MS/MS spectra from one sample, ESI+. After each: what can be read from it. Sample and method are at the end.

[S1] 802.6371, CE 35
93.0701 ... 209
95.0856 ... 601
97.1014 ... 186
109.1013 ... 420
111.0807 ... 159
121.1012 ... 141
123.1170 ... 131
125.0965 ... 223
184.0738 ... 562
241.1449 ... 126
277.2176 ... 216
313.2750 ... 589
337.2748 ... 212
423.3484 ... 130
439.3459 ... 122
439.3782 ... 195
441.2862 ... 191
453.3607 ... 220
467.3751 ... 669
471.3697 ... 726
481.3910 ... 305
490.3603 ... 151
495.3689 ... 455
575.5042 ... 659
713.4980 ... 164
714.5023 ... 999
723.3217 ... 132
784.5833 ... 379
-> phosphatidylcholine; PC 37:1; C45H88NO8P; [M+H]+. It comes off at 6.3 min.

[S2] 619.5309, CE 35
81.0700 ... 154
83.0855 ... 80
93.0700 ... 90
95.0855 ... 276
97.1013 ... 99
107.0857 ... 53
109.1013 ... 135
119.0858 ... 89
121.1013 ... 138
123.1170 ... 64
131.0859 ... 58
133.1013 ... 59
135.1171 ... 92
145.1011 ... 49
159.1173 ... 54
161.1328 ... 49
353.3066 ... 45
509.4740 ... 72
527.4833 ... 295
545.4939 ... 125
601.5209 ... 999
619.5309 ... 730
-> The ion is C39H71O5+. Confidence 0.96. It comes off at 6.3 min.

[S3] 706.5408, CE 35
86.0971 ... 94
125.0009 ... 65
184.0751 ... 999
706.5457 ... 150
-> Likely formula C38H76NO8P ([M+H]+, ion C38H77NO8P+). Class: Glycerophospholipids. Confidence 0.96. It comes off at 6.3 min.

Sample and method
Source: Homo sapiens
Mass spectrometer: Obitrap ID-X Tribrid
Clinical group: deceased body donor
Decomposition stage: Fresh
Material: tibial bone
Method: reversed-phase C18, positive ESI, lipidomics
Time: 2-10 days (fresh, pre-placement)
Dataset: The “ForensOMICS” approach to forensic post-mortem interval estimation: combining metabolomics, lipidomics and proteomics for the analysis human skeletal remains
